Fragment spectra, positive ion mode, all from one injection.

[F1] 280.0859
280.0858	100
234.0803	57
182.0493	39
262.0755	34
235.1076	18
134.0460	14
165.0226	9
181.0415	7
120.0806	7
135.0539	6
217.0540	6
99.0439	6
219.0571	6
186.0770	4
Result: Ion C11H14N5O2S+, likely [M+H]+ of C11H13N5O2S; structure open. Likely class: Imidazopyrimidines. Estimated probability 0.93. Elutes at 4.3 min.
Structure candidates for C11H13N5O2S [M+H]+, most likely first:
- CSc1nc(NCC=C(C)C(=O)O)c2[nH]cnc2n1 (in silico), p=22%
- other, p=78%
Fragment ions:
- 99.0439 C5H7O2+ loss of C6H7N5S
- 120.0806 C8H10N+ loss of C3H4N4O2S
- 134.0460 C5H4N5+ loss of C6H10O2S
- 135.0539 C5H5N5+•
- 165.0226 C6H5N4S+ loss of C5H9NO2
- 181.0415 C6H7N5S+•
- 182.0493 C6H8N5S+ loss of C5H6O2
- 186.0770 C9H8N5+ loss of C2H6O2S
- 217.0540 C10H9N4S+ loss of CH5NO2
- 219.0571 C9H9N5S+•
- 234.0803 C10H12N5S+ loss of CH2O2
- 262.0755 C11H12N5OS+ loss of H2O
- 280.0858 C11H14N5O2S+ precursor

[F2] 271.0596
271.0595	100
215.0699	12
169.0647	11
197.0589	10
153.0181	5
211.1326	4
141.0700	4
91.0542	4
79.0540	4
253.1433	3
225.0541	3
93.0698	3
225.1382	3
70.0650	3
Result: Precursor ion composition C15H11O5+; no structure assigned. Elutes at 4.5 min.
Fragment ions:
- 91.0542 C7H7+ loss of C8H4O5
- 141.0700 C11H9+ loss of C4H2O5
- 153.0181 C7H5O4+ loss of C8H6O
- 169.0647 C12H9O+ loss of C3H2O4
- 197.0589 C13H9O2+ loss of C2H2O3
- 215.0699 C13H11O3+ loss of C2O2
- 225.0541 C14H9O3+ loss of CH2O2
- 271.0595 C15H11O5+ precursor

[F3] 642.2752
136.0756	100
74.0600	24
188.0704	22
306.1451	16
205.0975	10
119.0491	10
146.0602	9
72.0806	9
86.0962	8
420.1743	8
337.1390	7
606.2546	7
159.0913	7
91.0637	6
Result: Ion C31H40N5O10+, likely [M+H]+ of C31H39N5O10; structure open. Likely class: Carboxylic acids and derivatives. Estimated probability 0.98. Elutes at 4.5 min.
Structure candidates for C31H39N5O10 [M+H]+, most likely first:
- CC(O)C(=O)NC(C(=O)NC(Cc1ccc(O)cc1)C(=O)NC(C(=O)NC(Cc1c[nH]c2ccccc12)C(=O)O)C(C)O)C(C)O (in silico), p=21%
- other, p=79%
Fragment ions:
- 72.0806 C4H10N+
- 74.0600 C3H8NO+
- 86.0962 C5H12N+
- 119.0491 C8H7O+
- 136.0756 C8H10NO+
- 146.0602 C9H8NO+
- 159.0913 C10H11N2+
- 188.0704 C11H10NO2+
- 205.0975 C11H13N2O2+
- 306.1451 C15H20N3O4+
- 337.1390 C16H21N2O6+
- 420.1743 C20H26N3O7+
- 606.2546 C31H36N5O8+ loss of 2 H2O

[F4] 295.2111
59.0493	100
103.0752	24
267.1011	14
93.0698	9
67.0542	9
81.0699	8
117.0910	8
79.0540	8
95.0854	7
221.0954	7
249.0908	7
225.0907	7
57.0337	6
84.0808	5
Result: Ion C14H31O6+, likely [M+H]+ of C14H30O6; structure open. Likely class: Organooxygen compounds. Estimated probability 0.92. Elutes at 4.6 min.
Structure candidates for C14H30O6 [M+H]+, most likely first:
- 1,4-bis[2-(2-methoxyethoxy)ethoxy]butane, COCCOCCOCCCCOCCOCCOC, p=6%
- CC(O)COC(C)COCCOCC(C)OCC(C)O, p=5%
- other, p=89%
Fragment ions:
- 57.0337 C3H5O+
- 59.0493 C3H7O+
- 67.0542 C5H7+
- 79.0540 C6H7+
- 81.0699 C6H9+
- 93.0698 C7H9+
- 95.0854 C7H11+
- 103.0752 C5H11O2+ loss of C9H20O4
- 117.0910 C6H13O2+ loss of C8H18O4

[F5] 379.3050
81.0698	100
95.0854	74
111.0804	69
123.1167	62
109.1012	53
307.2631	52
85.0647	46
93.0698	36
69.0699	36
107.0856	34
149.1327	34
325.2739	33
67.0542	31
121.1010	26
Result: Ion C20H43O6+, likely [M+H]+ of C20H42O6; structure open. Estimated probability 0.95. Elutes at 4.6 min.
Fragment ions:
- 67.0542 C5H7+
- 69.0699 C5H9+
- 81.0698 C6H9+
- 85.0647 C5H9O+
- 93.0698 C7H9+
- 95.0854 C7H11+
- 107.0856 C8H11+
- 109.1012 C8H13+
- 111.0804 C7H11O+
- 121.1010 C9H13+
- 123.1167 C9H15+
- 149.1327 C11H17+
- 307.2631 C20H35O2+ loss of H8O4
- 325.2739 C20H37O3+ loss of 3 H2O

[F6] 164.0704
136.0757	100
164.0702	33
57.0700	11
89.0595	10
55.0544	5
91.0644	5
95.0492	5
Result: Ion formula C9H10NO2+; adduct and structure open. Estimated probability 0.99. Elutes at 4.7 min.
Fragment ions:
- 55.0544 C4H7+ loss of C5H3NO2
- 95.0492 C6H7O+ loss of C3H3NO
- 136.0757 C8H10NO+ loss of CO
- 164.0702 C9H10NO2+ precursor

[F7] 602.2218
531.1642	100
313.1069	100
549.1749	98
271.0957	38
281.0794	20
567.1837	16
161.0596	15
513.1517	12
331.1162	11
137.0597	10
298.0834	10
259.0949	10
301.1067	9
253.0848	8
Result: Ion C30H36NO12+, likely [M+NH4]+ of C30H32O12; structure open. Estimated probability 0.94. Elutes at 4.8 min.
Fragment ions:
- 137.0597 C8H9O2+
- 161.0596 C10H9O2+
- 253.0848 C16H13O3+
- 271.0957 C16H15O4+
- 281.0794 C17H13O4+
- 298.0834 C17H14O5+•
- 301.1067 C17H17O5+
- 313.1069 C18H17O5+
- 331.1162 C18H19O6+
- 513.1517 C30H25O8+ loss of H11NO4
- 531.1642 C30H27O9+ loss of H9NO3
- 549.1749 C30H29O10+ loss of 2 H2O + NH3
- 567.1837 C30H31O11+ loss of H2O + NH3

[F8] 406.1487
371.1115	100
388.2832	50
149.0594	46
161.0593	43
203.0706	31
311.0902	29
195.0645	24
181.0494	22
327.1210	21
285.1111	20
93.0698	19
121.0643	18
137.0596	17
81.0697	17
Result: Ion C20H24NO8+, likely [M+NH4]+ of C20H20O8; structure open. Estimated probability 0.97. Elutes at 4.8 min.
Structure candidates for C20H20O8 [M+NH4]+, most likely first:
- COc1cc(C2Oc3c(OC)cc(CCC(=O)O)cc3C2C(=O)O)ccc1O (in silico), p=9%
- COc1cc(C2C(C(=O)O)C(c3ccc(O)c(OC)c3)C2C(=O)O)ccc1O, p=6%
- other, p=85%
Fragment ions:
- 81.0697 C6H9+
- 93.0698 C7H9+
- 121.0643 C8H9O+
- 137.0596 C8H9O2+
- 149.0594 C9H9O2+
- 161.0593 C10H9O2+
- 181.0494 C9H9O4+
- 195.0645 C10H11O4+
- 203.0706 C12H11O3+
- 285.1111 C17H17O4+ loss of C3H7NO4
- 311.0902 C18H15O5+ loss of C2H9NO3
- 327.1210 C19H19O5+ loss of CH5NO3
- 371.1115 C20H19O7+ loss of H2O + NH3

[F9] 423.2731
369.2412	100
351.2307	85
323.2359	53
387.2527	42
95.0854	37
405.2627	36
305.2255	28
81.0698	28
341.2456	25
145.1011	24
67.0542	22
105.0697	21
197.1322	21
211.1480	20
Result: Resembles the [M+H]+ spectrum of 3a-7,12-diketo-cholanic-acid (CC(CCC(=O)O)C1CCC2C3C(=O)CC4CC(O)CCC4(C)C3CC(=O)C12C, m/z 405.2636); the precursor differs by +H2O. Ion formula C24H39O6+. Suggests water added: a hydrated form, or a less dehydrated ion of the same compound. The formula is firmer than the structure. Elutes at 4.9 min.
Fragment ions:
- 95.0854 C7H11+
- 105.0697 C8H9+
- 145.1011 C11H13+
- 197.1322 C15H17+
- 211.1480 C16H19+
- 305.2255 C23H29+ loss of CH10O6
- 323.2359 C23H31O+ loss of CH8O5
- 341.2456 C23H33O2+ loss of CH6O4
- 351.2307 C24H31O2+ loss of H8O4
- 369.2412 C24H33O3+ loss of 3 H2O
- 387.2527 C24H35O4+ loss of 2 H2O
- 405.2627 C24H37O5+ loss of H2O

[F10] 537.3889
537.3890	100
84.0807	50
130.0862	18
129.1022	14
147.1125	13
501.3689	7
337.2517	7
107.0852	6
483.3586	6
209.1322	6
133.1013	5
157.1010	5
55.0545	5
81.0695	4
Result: [M+H]+ of C30H52N2O6: Lys-CA, CC(CCC(=O)NC(CCCCN)C(=O)O)C1CCC2C3C(O)CC4CC(O)CCC4(C)C3CC(O)C12C, or an isomer much like it. Likely class: Steroids and steroid derivatives. Estimated probability 0.95. Elutes at 5.0 min.
Structure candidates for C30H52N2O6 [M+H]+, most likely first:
- Lys-CA, CC(CCC(=O)NC(CCCCN)C(=O)O)C1CCC2C3C(O)CC4CC(O)CCC4(C)C3CC(O)C12C, p=30%
- other, p=70%
Fragment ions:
- 55.0545 C4H7+
- 81.0695 C6H9+
- 84.0807 C5H10N+
- 107.0852 C8H11+
- 129.1022 C6H13N2O+
- 130.0862 C6H12NO2+
- 133.1013 C10H13+
- 147.1125 C6H15N2O2+
- 157.1010 C12H13+
- 209.1322 C16H17+
- 483.3586 C30H47N2O3+ loss of 3 H2O
- 501.3689 C30H49N2O4+ loss of 2 H2O
- 537.3890 C30H53N2O6+ precursor

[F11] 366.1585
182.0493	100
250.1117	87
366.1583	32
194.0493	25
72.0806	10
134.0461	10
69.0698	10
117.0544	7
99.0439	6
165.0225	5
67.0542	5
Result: Ion C16H24N5O3S+, likely [M+H]+ of C16H23N5O3S; structure open. Likely class: Purine nucleosides. Estimated probability 0.92. Elutes at 5.6 min.
Structure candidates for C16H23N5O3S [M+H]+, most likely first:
- CSc1nc(NCC=C(C)C)c2ncn(C3CC(O)C(CO)O3)c2n1 (in silico), p=19%
- other, p=81%
Fragment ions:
- 67.0542 C5H7+
- 69.0698 C5H9+
- 72.0806 C4H10N+
- 99.0439 C5H7O2+
- 117.0544 C5H9O3+
- 134.0461 C5H4N5+
- 165.0225 C6H5N4S+
- 182.0493 C6H8N5S+ loss of C10H16O3
- 194.0493 C7H8N5S+ loss of C9H16O3
- 250.1117 C11H16N5S+ loss of C5H8O3
- 366.1583 C16H24N5O3S+ precursor

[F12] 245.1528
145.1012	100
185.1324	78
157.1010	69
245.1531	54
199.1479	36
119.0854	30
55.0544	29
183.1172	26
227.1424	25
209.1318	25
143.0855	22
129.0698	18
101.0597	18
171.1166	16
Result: Ion formula C16H21O2+; adduct and structure open. Estimated probability 0.99. Elutes at 5.7 min.
Fragment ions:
- 55.0544 C4H7+ loss of C12H14O2
- 101.0597 C5H9O2+ loss of C11H12
- 119.0854 C9H11+ loss of C7H10O2
- 129.0698 C10H9+ loss of C6H12O2
- 143.0855 C11H11+ loss of C5H10O2
- 145.1012 C11H13+ loss of C5H8O2
- 157.1010 C12H13+ loss of C4H8O2
- 171.1166 C13H15+ loss of C3H6O2
- 183.1172 C14H15+ loss of C2H6O2
- 185.1324 C14H17+ loss of C2H4O2
- 199.1479 C15H19+ loss of CH2O2
- 209.1318 C16H17+ loss of 2 H2O
- 227.1424 C16H19O+ loss of H2O
- 245.1531 C16H21O2+ precursor

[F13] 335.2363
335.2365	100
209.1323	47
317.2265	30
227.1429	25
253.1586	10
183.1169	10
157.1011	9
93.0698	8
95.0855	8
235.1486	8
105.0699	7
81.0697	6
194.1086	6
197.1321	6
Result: Tentative composition C24H31O+. May be an in-source fragment. Estimated probability 0.85. Elutes at 5.7 min.
Fragment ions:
- 81.0697 C6H9+
- 93.0698 C7H9+
- 95.0855 C7H11+
- 105.0699 C8H9+
- 157.1011 C12H13+ loss of C12H18O
- 183.1169 C14H15+ loss of C10H16O
- 194.1086 C15H14+•
- 197.1321 C15H17+ loss of C9H14O
- 209.1323 C16H17+ loss of C8H14O
- 227.1429 C16H19O+ loss of C8H12
- 235.1486 C18H19+ loss of C6H12O
- 253.1586 C18H21O+ loss of C6H10
- 317.2265 C24H29+ loss of H2O
- 335.2365 C24H31O+ precursor

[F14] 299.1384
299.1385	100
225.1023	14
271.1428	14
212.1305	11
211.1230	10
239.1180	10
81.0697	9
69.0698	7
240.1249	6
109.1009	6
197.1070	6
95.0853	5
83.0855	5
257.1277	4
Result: Ion C17H19N2O3+, likely [M+H]+ of C17H18N2O3; structure open. Estimated probability 0.93. Elutes at 5.8 min.
Fragment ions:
- 69.0698 C5H9+
- 81.0697 C6H9+
- 83.0855 C6H11+
- 95.0853 C7H11+
- 109.1009 C8H13+ loss of C9H6N2O3
- 197.1070 C13H13N2+ loss of C4H6O3
- 211.1230 C14H15N2+ loss of C3H4O3
- 212.1305 C14H16N2+•
- 225.1023 C14H13N2O+ loss of C3H6O2
- 239.1180 C15H15N2O+ loss of C2H4O2
- 240.1249 C15H16N2O+•
- 257.1277 C15H17N2O2+ loss of C2H2O
- 271.1428 C16H19N2O2+ loss of CO
- 299.1385 C17H19N2O3+ precursor

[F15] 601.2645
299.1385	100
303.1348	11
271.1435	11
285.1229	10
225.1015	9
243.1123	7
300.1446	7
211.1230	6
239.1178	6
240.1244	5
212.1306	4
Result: Ion formula C33H37N4O7+; adduct and structure open. Estimated probability 0.95. Elutes at 5.8 min.
Fragment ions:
- 211.1230 C14H15N2+
- 225.1015 C14H13N2O+
- 239.1178 C15H15N2O+
- 243.1123 C14H15N2O2+
- 271.1435 C16H19N2O2+
- 285.1229 C16H17N2O3+
- 299.1385 C17H19N2O3+
- 303.1348 C16H19N2O4+

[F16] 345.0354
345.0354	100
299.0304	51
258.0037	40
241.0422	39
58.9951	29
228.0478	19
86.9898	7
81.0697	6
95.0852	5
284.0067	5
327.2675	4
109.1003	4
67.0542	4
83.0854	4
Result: Ion C16H13N2O3S2+, likely [M+H]+ of C16H12N2O3S2; structure open. Estimated probability 0.98. Elutes at 5.9 min.
Structure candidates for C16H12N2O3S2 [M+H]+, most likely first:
- COc1ccc2c(ccc3nc(C4=NC(C(=O)O)CS4)sc32)c1 (in silico), p=14%
- O=C(O)C1CSC(C2=NC3=CC(C=c4cc(O)ccc4=C3)S2)=N1, p=3%
- other, p=83%
Fragment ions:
- 58.9951 C2H3S+
- 67.0542 C5H7+
- 86.9898 C3H3OS+
- 228.0478 C13H10NOS+ loss of C3H3NO2S
- 241.0422 C13H9N2OS+ loss of C3H4O2S
- 258.0037 C13H8NOS2+ loss of C3H5NO2
- 299.0304 C15H11N2OS2+ loss of CH2O2
- 345.0354 C16H13N2O3S2+ precursor

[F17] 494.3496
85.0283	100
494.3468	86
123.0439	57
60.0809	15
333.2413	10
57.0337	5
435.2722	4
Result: Ion C28H48NO6+, likely [M+H]+ of C28H47NO6; structure open. Likely class: Fatty Acyls. Estimated probability 0.97. Elutes at 5.9 min.
Structure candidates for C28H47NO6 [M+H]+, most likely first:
- C[N+](C)(C)CC(CC(=O)[O-])OC(=O)CCCCCCCCCCCCCCc1cc(O)cc(O)c1 (in silico), p=20%
- other, p=80%
Fragment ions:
- 57.0337 C3H5O+
- 60.0809 C3H10N+
- 85.0283 C4H5O2+
- 123.0439 C7H7O2+
- 333.2413 C21H33O3+ loss of C7H15NO3
- 435.2722 C25H39O6+ loss of C3H9N
- 494.3468 C28H48NO6+ precursor

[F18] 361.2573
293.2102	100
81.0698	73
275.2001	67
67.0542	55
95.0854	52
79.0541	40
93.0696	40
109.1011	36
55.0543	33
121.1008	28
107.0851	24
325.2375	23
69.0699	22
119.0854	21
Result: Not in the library, but it fragments like FA 18:1;O2 offset by +46.0055 = +CH2O2. So [M+H]+ of C19H36O6. Treat the relationship as a lead only. Elutes at 6.0 min.
Fragment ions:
- 55.0543 C4H7+
- 67.0542 C5H7+
- 69.0699 C5H9+
- 79.0541 C6H7+
- 81.0698 C6H9+
- 93.0696 C7H9+
- 95.0854 C7H11+
- 107.0851 C8H11+
- 109.1011 C8H13+
- 119.0854 C9H11+
- 121.1008 C9H13+
- 325.2375 C19H33O4+ loss of 2 H2O

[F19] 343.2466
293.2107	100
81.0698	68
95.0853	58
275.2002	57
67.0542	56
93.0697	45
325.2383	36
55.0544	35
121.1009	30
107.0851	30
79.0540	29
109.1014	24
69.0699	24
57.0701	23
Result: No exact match. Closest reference: Nephromopsic acid, CCCCCCCCCCCCCC1OC(=O)C(C)C1C(=O)O ([M+CH3OH+H]+ 359.2792), shifted by -16.0313 (-CH4). So [M+CH3OH+H]+ of C18H30O4. The scaffold is a hypothesis. Elutes at 6.0 min.
Fragment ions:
- 55.0544 C4H7+
- 57.0701 C4H9+
- 67.0542 C5H7+
- 69.0699 C5H9+
- 79.0540 C6H7+
- 81.0698 C6H9+
- 93.0697 C7H9+
- 95.0853 C7H11+
- 107.0851 C8H11+
- 109.1014 C8H13+
- 121.1009 C9H13+
- 275.2002 C18H27O2+ loss of CH8O3
- 293.2107 C18H29O3+ loss of CH6O2
- 325.2383 C19H33O4+ loss of H2O

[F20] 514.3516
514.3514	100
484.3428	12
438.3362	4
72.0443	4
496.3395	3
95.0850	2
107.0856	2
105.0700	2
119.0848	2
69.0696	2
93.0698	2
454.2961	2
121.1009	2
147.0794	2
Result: Ion formula C31H48NO5+; adduct and structure open. Estimated probability 0.97. Elutes at 6.2 min.
Fragment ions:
- 69.0696 C5H9+
- 72.0443 C3H6NO+
- 93.0698 C7H9+
- 95.0850 C7H11+
- 105.0700 C8H9+
- 107.0856 C8H11+
- 119.0848 C9H11+
- 121.1009 C9H13+
- 147.0794 C10H11O+
- 438.3362 C29H44NO2+ loss of C2H4O3
- 454.2961 C28H40NO4+ loss of C3H8O
- 484.3428 C30H46NO4+ loss of CH2O
- 496.3395 C31H46NO4+ loss of H2O
- 514.3514 C31H48NO5+ precursor

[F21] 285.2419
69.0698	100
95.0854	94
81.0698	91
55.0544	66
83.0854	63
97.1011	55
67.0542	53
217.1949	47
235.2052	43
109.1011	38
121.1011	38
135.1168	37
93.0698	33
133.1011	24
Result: Ion formula C17H33O3+; adduct and structure open. Likely class: Fatty Acyls. May be an in-source fragment. Estimated probability 1.00. Elutes at 6.4 min.
Fragment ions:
- 55.0544 C4H7+
- 67.0542 C5H7+
- 69.0698 C5H9+
- 81.0698 C6H9+
- 83.0854 C6H11+
- 93.0698 C7H9+ loss of C10H24O3
- 95.0854 C7H11+ loss of C10H22O3
- 97.1011 C7H13+ loss of C10H20O3
- 109.1011 C8H13+ loss of C9H20O3
- 121.1011 C9H13+ loss of C8H20O3
- 133.1011 C10H13+ loss of C7H20O3
- 135.1168 C10H15+ loss of C7H18O3
- 217.1949 C16H25+ loss of CH8O3
- 235.2052 C16H27O+ loss of CH6O2

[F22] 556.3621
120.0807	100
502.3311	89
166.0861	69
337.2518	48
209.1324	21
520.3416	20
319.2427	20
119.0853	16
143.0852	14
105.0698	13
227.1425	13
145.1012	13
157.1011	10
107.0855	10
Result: Putatively Phe-CA (C33H49NO6, [M+H]+): CC(CCC(=O)NC(Cc1ccccc1)C(=O)O)C1CCC2C3C(O)CC4CC(O)CCC4(C)C3CC(O)C12C The isomer Phe-gMCA (CC(CCC(=O)NC(Cc1ccccc1)C(=O)O)C1CCC2C3C(O)C(O)C4CC(O)CCC4(C)C3CCC12C) fits about as well. Elutes at 6.4 min.
Fragment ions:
- 105.0698 C8H9+
- 107.0855 C8H11+
- 119.0853 C9H11+
- 120.0807 C8H10N+
- 143.0852 C11H11+
- 145.1012 C11H13+
- 157.1011 C12H13+
- 166.0861 C9H12NO2+
- 209.1324 C16H17+
- 227.1425 C16H19O+
- 319.2427 C24H31+
- 337.2518 C24H33O+
- 502.3311 C33H44NO3+ loss of 3 H2O
- 520.3416 C33H46NO4+ loss of 2 H2O

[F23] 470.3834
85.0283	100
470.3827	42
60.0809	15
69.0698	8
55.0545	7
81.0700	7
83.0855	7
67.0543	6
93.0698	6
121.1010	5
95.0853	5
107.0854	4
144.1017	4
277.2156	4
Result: Level 3: CAR 20:1;O | C27H51NO5 | [M+H]+. Only the carbons, unsaturation and extra oxygens of the chain are known. Elutes at 6.4 min.
Fragment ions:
- 55.0545 C4H7+
- 60.0809 C3H10N+
- 67.0543 C5H7+
- 69.0698 C5H9+
- 81.0700 C6H9+
- 83.0855 C6H11+
- 85.0283 C4H5O2+
- 93.0698 C7H9+
- 95.0853 C7H11+
- 107.0854 C8H11+
- 121.1010 C9H13+
- 144.1017 C7H14NO2+
- 470.3827 C27H52NO5+ precursor

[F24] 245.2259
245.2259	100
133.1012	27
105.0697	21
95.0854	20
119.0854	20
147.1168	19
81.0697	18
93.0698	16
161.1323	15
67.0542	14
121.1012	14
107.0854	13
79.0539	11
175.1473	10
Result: The ion is best explained as C18H29+. Elutes at 6.5 min.
Fragment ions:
- 67.0542 C5H7+ loss of C13H22
- 79.0539 C6H7+ loss of C12H22
- 81.0697 C6H9+ loss of C12H20
- 93.0698 C7H9+ loss of C11H20
- 95.0854 C7H11+ loss of C11H18
- 105.0697 C8H9+ loss of C10H20
- 107.0854 C8H11+ loss of C10H18
- 119.0854 C9H11+ loss of C9H18
- 121.1012 C9H13+ loss of C9H16
- 133.1012 C10H13+ loss of C8H16
- 147.1168 C11H15+ loss of C7H14
- 161.1323 C12H17+ loss of C6H12
- 175.1473 C13H19+ loss of C5H10
- 245.2259 C18H29+ precursor

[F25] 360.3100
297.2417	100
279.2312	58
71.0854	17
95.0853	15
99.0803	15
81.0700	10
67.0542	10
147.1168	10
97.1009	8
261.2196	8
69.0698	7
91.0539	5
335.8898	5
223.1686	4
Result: Ion C20H42NO4+, likely [M+NH4]+ of C20H38O4; structure open. Likely class: Fatty Acyls. Estimated probability 0.88. Elutes at 6.6 min.
Fragment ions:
- 67.0542 C5H7+
- 69.0698 C5H9+
- 71.0854 C5H11+
- 81.0700 C6H9+
- 91.0539 C7H7+
- 95.0853 C7H11+
- 97.1009 C7H13+
- 99.0803 C6H11O+
- 147.1168 C11H15+
- 279.2312 C18H31O2+ loss of C2H11NO2
- 297.2417 C18H33O3+ loss of C2H9NO

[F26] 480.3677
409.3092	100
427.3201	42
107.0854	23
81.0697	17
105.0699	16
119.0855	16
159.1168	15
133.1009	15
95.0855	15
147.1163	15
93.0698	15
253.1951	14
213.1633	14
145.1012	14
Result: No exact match. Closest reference: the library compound, CCC1C(O)C2C(CC(O)C3(C)C(C(C)CC(C)C(=O)O)CCC23)C2(C)CCC(O)CC12 ([M+NH4]+ 468.3684), shifted by +12.0000 (+C). Formula C28H46O5, [M+NH4]+. Treat the relationship as a lead only. Elutes at 6.9 min.
Fragment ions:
- 81.0697 C6H9+
- 93.0698 C7H9+
- 95.0855 C7H11+
- 105.0699 C8H9+
- 107.0854 C8H11+
- 119.0855 C9H11+
- 133.1009 C10H13+
- 145.1012 C11H13+
- 147.1163 C11H15+
- 159.1168 C12H15+
- 213.1633 C16H21+
- 253.1951 C19H25+
- 409.3092 C28H41O2+ loss of H9NO3
- 427.3201 C28H43O3+ loss of 2 H2O + NH3

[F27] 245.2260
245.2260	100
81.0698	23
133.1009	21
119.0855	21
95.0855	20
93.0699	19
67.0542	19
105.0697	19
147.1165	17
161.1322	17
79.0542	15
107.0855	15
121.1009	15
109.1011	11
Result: Ion formula C18H29+; adduct and structure open. Estimated probability 1.00. Elutes at 7.3 min.
Fragment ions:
- 67.0542 C5H7+ loss of C13H22
- 79.0542 C6H7+ loss of C12H22
- 81.0698 C6H9+ loss of C12H20
- 93.0699 C7H9+ loss of C11H20
- 95.0855 C7H11+ loss of C11H18
- 105.0697 C8H9+ loss of C10H20
- 107.0855 C8H11+ loss of C10H18
- 109.1011 C8H13+ loss of C10H16
- 119.0855 C9H11+ loss of C9H18
- 121.1009 C9H13+ loss of C9H16
- 133.1009 C10H13+ loss of C8H16
- 147.1165 C11H15+ loss of C7H14
- 161.1322 C12H17+ loss of C6H12
- 245.2260 C18H29+ precursor

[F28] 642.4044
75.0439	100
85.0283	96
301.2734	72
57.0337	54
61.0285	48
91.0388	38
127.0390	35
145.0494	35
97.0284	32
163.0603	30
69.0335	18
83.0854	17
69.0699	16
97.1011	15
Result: Ion C30H60NO13+, likely [M+NH4]+ of C30H56O13; structure open. Estimated probability 0.99. Elutes at 7.3 min.
Fragment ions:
- 57.0337 C3H5O+
- 61.0285 C2H5O2+
- 69.0335 C4H5O+
- 69.0699 C5H9+
- 75.0439 C3H7O2+
- 83.0854 C6H11+
- 85.0283 C4H5O2+
- 91.0388 C3H7O3+
- 97.0284 C5H5O2+
- 97.1011 C7H13+
- 127.0390 C6H7O3+
- 145.0494 C6H9O4+
- 163.0603 C6H11O5+
- 301.2734 C18H37O3+

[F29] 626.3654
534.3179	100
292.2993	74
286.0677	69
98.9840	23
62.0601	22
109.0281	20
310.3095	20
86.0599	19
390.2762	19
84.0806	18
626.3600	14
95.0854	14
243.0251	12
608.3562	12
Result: Tentative composition C29H57NO11P+. Estimated probability 0.57. Elutes at 7.7 min.
Fragment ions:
- 62.0601 C2H8NO+
- 84.0806 C5H10N+
- 86.0599 C4H8NO+
- 95.0854 C7H11+
- 98.9840 H4O4P+
- 109.0281 C6H5O2+
- 243.0251 C6H12O8P+
- 286.0677 C8H17NO8P+
- 292.2993 C20H38N+
- 310.3095 C20H40NO+
- 390.2762 C20H41NO4P+
- 534.3179 C26H49NO8P+ loss of C3H8O3
- 608.3562 C29H55NO10P+ loss of H2O
- 626.3600 C29H57NO11P+ precursor

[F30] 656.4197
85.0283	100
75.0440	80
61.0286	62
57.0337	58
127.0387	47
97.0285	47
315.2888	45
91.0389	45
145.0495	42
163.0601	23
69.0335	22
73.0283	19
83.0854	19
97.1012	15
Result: Ion C31H62NO13+, likely [M+NH4]+ of C31H58O13; structure open. Estimated probability 0.97. Elutes at 7.7 min.
Fragment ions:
- 57.0337 C3H5O+
- 61.0286 C2H5O2+
- 69.0335 C4H5O+
- 73.0283 C3H5O2+
- 75.0440 C3H7O2+
- 83.0854 C6H11+
- 85.0283 C4H5O2+
- 91.0389 C3H7O3+
- 97.0285 C5H5O2+
- 97.1012 C7H13+
- 127.0387 C6H7O3+
- 145.0495 C6H9O4+
- 163.0601 C6H11O5+
- 315.2888 C19H39O3+

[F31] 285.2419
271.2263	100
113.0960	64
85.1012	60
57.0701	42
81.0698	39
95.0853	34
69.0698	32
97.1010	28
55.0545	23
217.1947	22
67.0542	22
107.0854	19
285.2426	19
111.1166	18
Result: Ion C17H33O3+, likely [M+H]+ of C17H32O3; structure open. Estimated probability 0.87. Elutes at 8.1 min.
Structure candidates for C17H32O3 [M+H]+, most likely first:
- methyl 12-oxohexadecanoate, CCCCC(=O)CCCCCCCCCCC(=O)OC, p=7%
- methyl 11-oxohexadecanoate, CCCCCC(=O)CCCCCCCCCC(=O)OC, p=3%
- other, p=90%
Fragment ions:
- 55.0545 C4H7+
- 57.0701 C4H9+
- 67.0542 C5H7+
- 69.0698 C5H9+
- 81.0698 C6H9+
- 85.1012 C6H13+
- 95.0853 C7H11+ loss of C10H22O3
- 97.1010 C7H13+ loss of C10H20O3
- 107.0854 C8H11+ loss of C9H22O3
- 111.1166 C8H15+ loss of C9H18O3
- 113.0960 C7H13O+ loss of C10H20O2
- 217.1947 C16H25+ loss of CH8O3
- 271.2263 C16H31O3+ loss of CH2
- 285.2426 C17H33O3+ precursor

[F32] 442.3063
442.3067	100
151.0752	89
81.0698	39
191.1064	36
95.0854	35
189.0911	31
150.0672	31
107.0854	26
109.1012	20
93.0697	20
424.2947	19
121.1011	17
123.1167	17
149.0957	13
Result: Best formula C26H39N3O3 as [M+H]+; not identified further. Elutes at 8.3 min.
Fragment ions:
- 81.0698 C6H9+
- 93.0697 C7H9+
- 95.0854 C7H11+
- 107.0854 C8H11+
- 109.1012 C8H13+
- 121.1011 C9H13+
- 123.1167 C9H15+
- 149.0957 C10H13O+
- 150.0672 C9H10O2+•
- 151.0752 C9H11O2+
- 189.0911 C12H13O2+
- 191.1064 C12H15O2+
- 424.2947 C26H38N3O2+ loss of H2O
- 442.3067 C26H40N3O3+ precursor

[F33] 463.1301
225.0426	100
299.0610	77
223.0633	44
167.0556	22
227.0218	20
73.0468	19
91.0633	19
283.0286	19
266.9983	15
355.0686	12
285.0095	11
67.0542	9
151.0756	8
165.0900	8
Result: Ion formula C23H22F3N2O3S+; adduct and structure open. Estimated probability 0.92. Elutes at 8.3 min.
Fragment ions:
- 67.0542 C5H7+
- 165.0900 C10H13O2+
- 283.0286 C15H9NO3S+•
- 355.0686 C19H10F3N2O2+ loss of C4H12OS

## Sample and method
Organism or sample type: Mus musculus
MS platform: Q Exactive
Study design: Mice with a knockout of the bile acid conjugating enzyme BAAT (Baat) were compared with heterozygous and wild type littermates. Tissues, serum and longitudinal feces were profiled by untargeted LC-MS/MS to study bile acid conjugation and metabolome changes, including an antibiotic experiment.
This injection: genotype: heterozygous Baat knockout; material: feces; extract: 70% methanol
Project: BAAT knockout mouse metabolome
MassIVE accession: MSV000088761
